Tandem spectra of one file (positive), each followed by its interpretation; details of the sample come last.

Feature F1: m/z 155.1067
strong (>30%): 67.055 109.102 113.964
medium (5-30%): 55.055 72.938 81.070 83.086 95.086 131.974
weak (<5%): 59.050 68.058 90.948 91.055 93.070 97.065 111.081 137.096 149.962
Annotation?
Ion C9H15O2+, likely [M+H]+ of C9H14O2; structure open. Estimated probability 0.91. tR 2.9 min.

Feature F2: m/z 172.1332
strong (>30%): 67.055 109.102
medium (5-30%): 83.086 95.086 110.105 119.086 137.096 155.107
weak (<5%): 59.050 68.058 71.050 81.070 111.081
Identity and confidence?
Ion C9H18NO2+, likely [M+NH4]+ of C9H14O2; structure open. Estimated probability 0.94. tR 2.3 min.

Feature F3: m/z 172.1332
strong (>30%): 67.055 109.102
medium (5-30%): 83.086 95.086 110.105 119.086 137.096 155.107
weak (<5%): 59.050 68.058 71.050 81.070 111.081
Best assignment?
The ion is C9H18NO2+. Estimated probability 1.00. tR 2.5 min.

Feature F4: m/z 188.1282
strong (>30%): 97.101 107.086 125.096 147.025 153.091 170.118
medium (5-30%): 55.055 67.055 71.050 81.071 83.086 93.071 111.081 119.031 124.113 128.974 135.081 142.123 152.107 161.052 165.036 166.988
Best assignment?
The ion is C9H18NO3+. Estimated probability 0.95. tR 2.3 min.
Candidates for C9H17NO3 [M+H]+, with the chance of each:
  9-amino-9-oxononanoic acid, NC(=O)CCCCCCCC(=O)O 0.07
  8-amino-7-oxononanoic acid, CC(N)C(=O)CCCCCC(=O)O 0.04
  something else 0.89

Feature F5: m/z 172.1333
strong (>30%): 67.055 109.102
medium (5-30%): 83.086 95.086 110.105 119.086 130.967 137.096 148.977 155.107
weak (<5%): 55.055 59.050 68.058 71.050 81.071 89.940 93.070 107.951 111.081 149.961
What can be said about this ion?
Ion C9H18NO2+, likely [M+NH4]+ of C9H14O2; structure open. Estimated probability 0.94. tR 2.1 min.

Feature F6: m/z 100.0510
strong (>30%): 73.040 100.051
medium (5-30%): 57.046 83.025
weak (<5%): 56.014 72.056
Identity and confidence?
Ion C3H6N3O+, likely [M+H]+ of C3H5N3O; structure open. Estimated probability 0.96. tR 0.8 min.
Candidates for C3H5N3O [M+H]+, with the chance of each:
  cyanomethylurea, N#CCNC(N)=O 0.16
  5-amino-1H-imidazol-4-ol, Nc1[nH]cnc1O 0.07
  N=C1OC(=N)C1N (in silico) 0.06
  4-amino-1,3-dihydroimidazol-2-one, Nc1c[nH]c(=O)[nH]1 0.05
  2,5-dihydro-1H-1,3,5-triazin-6-one, O=C1NC=NCN1 0.05
  something else 0.61

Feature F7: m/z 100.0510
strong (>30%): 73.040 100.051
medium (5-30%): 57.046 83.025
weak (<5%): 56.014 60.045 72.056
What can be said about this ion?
Ion C3H6N3O+, likely [M+H]+ of C3H5N3O; structure open. Estimated probability 0.96. tR 0.4 min.
Candidates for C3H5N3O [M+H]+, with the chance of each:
  cyanomethylurea, N#CCNC(N)=O 0.16
  5-amino-1H-imidazol-4-ol, Nc1[nH]cnc1O 0.07
  N=C1OC(=N)C1N (in silico) 0.06
  4-amino-1,3-dihydroimidazol-2-one, Nc1c[nH]c(=O)[nH]1 0.05
  2,5-dihydro-1H-1,3,5-triazin-6-one, O=C1NC=NCN1 0.05
  something else 0.61

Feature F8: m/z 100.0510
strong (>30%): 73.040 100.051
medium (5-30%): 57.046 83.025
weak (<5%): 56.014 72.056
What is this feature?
Ion C3H6N3O+, likely [M+H]+ of C3H5N3O; structure open. Estimated probability 0.97. tR 1.8 min.
Candidates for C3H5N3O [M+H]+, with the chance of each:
  cyanomethylurea, N#CCNC(N)=O 0.16
  5-amino-1H-imidazol-4-ol, Nc1[nH]cnc1O 0.07
  N=C1OC(=N)C1N (in silico) 0.06
  4-amino-1,3-dihydroimidazol-2-one, Nc1c[nH]c(=O)[nH]1 0.05
  2,5-dihydro-1H-1,3,5-triazin-6-one, O=C1NC=NCN1 0.05
  something else 0.61

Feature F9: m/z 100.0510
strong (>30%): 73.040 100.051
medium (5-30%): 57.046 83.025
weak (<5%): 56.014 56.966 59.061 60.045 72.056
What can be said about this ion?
Ion C3H6N3O+, likely [M+H]+ of C3H5N3O; structure open. Estimated probability 0.96. tR 2.0 min.
Candidates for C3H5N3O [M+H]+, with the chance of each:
  cyanomethylurea, N#CCNC(N)=O 0.16
  5-amino-1H-imidazol-4-ol, Nc1[nH]cnc1O 0.07
  N=C1OC(=N)C1N (in silico) 0.06
  4-amino-1,3-dihydroimidazol-2-one, Nc1c[nH]c(=O)[nH]1 0.05
  2,5-dihydro-1H-1,3,5-triazin-6-one, O=C1NC=NCN1 0.05
  something else 0.61

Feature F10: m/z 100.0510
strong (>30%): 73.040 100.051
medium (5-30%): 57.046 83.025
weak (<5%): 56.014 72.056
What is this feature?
Ion C3H6N3O+, likely [M+H]+ of C3H5N3O; structure open. Estimated probability 0.96. tR 1.4 min.
Candidates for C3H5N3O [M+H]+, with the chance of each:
  cyanomethylurea, N#CCNC(N)=O 0.15
  5-amino-1H-imidazol-4-ol, Nc1[nH]cnc1O 0.07
  N=C1OC(=N)C1N (in silico) 0.06
  4-amino-1,3-dihydroimidazol-2-one, Nc1c[nH]c(=O)[nH]1 0.05
  2,5-dihydro-1H-1,3,5-triazin-6-one, O=C1NC=NCN1 0.05
  something else 0.62

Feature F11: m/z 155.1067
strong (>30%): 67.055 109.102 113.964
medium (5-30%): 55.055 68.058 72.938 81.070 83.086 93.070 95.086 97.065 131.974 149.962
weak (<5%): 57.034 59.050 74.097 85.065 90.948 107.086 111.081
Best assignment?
The ion is C9H15O2+. Estimated probability 1.00. tR 3.4 min.

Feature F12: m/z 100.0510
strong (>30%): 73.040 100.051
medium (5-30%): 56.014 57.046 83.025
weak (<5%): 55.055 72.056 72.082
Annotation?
Ion C3H6N3O+, likely [M+H]+ of C3H5N3O; structure open. Estimated probability 0.96. tR 0.0 min.
Candidates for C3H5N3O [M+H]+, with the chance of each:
  cyanomethylurea, N#CCNC(N)=O 0.16
  5-amino-1H-imidazol-4-ol, Nc1[nH]cnc1O 0.07
  N=C1OC(=N)C1N (in silico) 0.06
  4-amino-1,3-dihydroimidazol-2-one, Nc1c[nH]c(=O)[nH]1 0.05
  2,5-dihydro-1H-1,3,5-triazin-6-one, O=C1NC=NCN1 0.05
  something else 0.61

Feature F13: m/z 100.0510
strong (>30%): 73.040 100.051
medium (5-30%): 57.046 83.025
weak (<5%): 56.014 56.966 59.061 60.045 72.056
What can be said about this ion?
Ion C3H6N3O+, likely [M+H]+ of C3H5N3O; structure open. Estimated probability 0.96. tR 2.1 min.
Candidates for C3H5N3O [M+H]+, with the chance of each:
  cyanomethylurea, N#CCNC(N)=O 0.16
  5-amino-1H-imidazol-4-ol, Nc1[nH]cnc1O 0.07
  N=C1OC(=N)C1N (in silico) 0.06
  4-amino-1,3-dihydroimidazol-2-one, Nc1c[nH]c(=O)[nH]1 0.05
  2,5-dihydro-1H-1,3,5-triazin-6-one, O=C1NC=NCN1 0.05
  something else 0.61

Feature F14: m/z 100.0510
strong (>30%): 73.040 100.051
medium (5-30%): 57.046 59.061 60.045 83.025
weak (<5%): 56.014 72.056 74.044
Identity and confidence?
Ion C3H6N3O+, likely [M+H]+ of C3H5N3O; structure open. Estimated probability 0.96. tR 2.3 min.
Candidates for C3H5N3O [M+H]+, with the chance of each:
  cyanomethylurea, N#CCNC(N)=O 0.16
  5-amino-1H-imidazol-4-ol, Nc1[nH]cnc1O 0.07
  N=C1OC(=N)C1N (in silico) 0.06
  4-amino-1,3-dihydroimidazol-2-one, Nc1c[nH]c(=O)[nH]1 0.05
  2,5-dihydro-1H-1,3,5-triazin-6-one, O=C1NC=NCN1 0.05
  something else 0.61

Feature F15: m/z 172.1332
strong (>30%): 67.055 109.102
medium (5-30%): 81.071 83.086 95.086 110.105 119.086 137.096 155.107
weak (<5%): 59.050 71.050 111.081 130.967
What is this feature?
Ion C9H18NO2+, likely [M+NH4]+ of C9H14O2; structure open. Estimated probability 0.94. tR 3.1 min.

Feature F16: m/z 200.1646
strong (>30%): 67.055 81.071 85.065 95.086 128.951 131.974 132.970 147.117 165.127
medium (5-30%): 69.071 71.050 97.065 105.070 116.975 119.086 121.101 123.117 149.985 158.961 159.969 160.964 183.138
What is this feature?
The ion is C11H22NO2+. Estimated probability 0.96. tR 3.6 min.

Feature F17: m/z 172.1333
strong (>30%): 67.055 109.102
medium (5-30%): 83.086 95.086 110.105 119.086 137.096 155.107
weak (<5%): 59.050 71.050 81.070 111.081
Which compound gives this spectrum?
Ion C9H18NO2+, likely [M+NH4]+ of C9H14O2; structure open. Estimated probability 0.94. tR 2.9 min.

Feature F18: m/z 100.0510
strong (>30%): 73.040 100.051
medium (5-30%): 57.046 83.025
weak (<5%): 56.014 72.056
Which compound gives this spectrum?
Ion C3H6N3O+, likely [M+H]+ of C3H5N3O; structure open. Estimated probability 0.96. tR 1.3 min.
Candidates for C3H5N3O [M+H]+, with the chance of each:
  cyanomethylurea, N#CCNC(N)=O 0.15
  5-amino-1H-imidazol-4-ol, Nc1[nH]cnc1O 0.07
  N=C1OC(=N)C1N (in silico) 0.06
  4-amino-1,3-dihydroimidazol-2-one, Nc1c[nH]c(=O)[nH]1 0.05
  2,5-dihydro-1H-1,3,5-triazin-6-one, O=C1NC=NCN1 0.05
  something else 0.62

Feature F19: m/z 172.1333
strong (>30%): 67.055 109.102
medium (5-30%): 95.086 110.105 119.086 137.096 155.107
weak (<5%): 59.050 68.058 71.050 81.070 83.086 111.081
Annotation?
Ion C9H18NO2+, likely [M+NH4]+ of C9H14O2; structure open. Estimated probability 0.94. tR 3.6 min.

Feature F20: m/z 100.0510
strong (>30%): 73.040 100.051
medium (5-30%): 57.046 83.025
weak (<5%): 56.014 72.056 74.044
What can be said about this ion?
Ion C3H6N3O+, likely [M+H]+ of C3H5N3O; structure open. Estimated probability 0.96. tR 1.6 min.
Candidates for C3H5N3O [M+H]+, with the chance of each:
  cyanomethylurea, N#CCNC(N)=O 0.16
  5-amino-1H-imidazol-4-ol, Nc1[nH]cnc1O 0.07
  N=C1OC(=N)C1N (in silico) 0.06
  4-amino-1,3-dihydroimidazol-2-one, Nc1c[nH]c(=O)[nH]1 0.05
  2,5-dihydro-1H-1,3,5-triazin-6-one, O=C1NC=NCN1 0.05
  something else 0.61

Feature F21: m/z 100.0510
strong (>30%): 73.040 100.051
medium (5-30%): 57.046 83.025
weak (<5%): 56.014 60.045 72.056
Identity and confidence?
Ion C3H6N3O+, likely [M+H]+ of C3H5N3O; structure open. Estimated probability 0.96. tR 0.6 min.
Candidates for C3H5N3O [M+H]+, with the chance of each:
  cyanomethylurea, N#CCNC(N)=O 0.16
  5-amino-1H-imidazol-4-ol, Nc1[nH]cnc1O 0.07
  N=C1OC(=N)C1N (in silico) 0.06
  4-amino-1,3-dihydroimidazol-2-one, Nc1c[nH]c(=O)[nH]1 0.05
  2,5-dihydro-1H-1,3,5-triazin-6-one, O=C1NC=NCN1 0.05
  something else 0.61

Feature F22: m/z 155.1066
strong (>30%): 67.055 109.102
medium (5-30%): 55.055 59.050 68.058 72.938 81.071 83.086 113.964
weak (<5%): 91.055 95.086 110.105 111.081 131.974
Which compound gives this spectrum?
The ion is C9H15O2+. Estimated probability 1.00. tR 2.5 min.

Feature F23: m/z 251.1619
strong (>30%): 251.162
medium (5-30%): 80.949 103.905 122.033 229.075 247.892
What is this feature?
No confident match or formula. tR 3.2 min.

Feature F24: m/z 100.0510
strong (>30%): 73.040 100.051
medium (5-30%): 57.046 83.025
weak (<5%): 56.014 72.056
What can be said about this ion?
Ion C3H6N3O+, likely [M+H]+ of C3H5N3O; structure open. Estimated probability 0.96. tR 0.9 min.
Candidates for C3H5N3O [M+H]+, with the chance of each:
  cyanomethylurea, N#CCNC(N)=O 0.16
  5-amino-1H-imidazol-4-ol, Nc1[nH]cnc1O 0.07
  N=C1OC(=N)C1N (in silico) 0.06
  4-amino-1,3-dihydroimidazol-2-one, Nc1c[nH]c(=O)[nH]1 0.05
  2,5-dihydro-1H-1,3,5-triazin-6-one, O=C1NC=NCN1 0.05
  something else 0.61

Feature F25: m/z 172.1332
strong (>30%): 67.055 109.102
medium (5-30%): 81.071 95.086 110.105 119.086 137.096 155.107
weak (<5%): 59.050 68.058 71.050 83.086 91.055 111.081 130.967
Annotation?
Ion C9H18NO2+, likely [M+NH4]+ of C9H14O2; structure open. Estimated probability 0.95. tR 3.2 min.

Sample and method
Instrument: Q Exactive
Study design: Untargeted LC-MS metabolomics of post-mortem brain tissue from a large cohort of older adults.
Run type: blank
Study: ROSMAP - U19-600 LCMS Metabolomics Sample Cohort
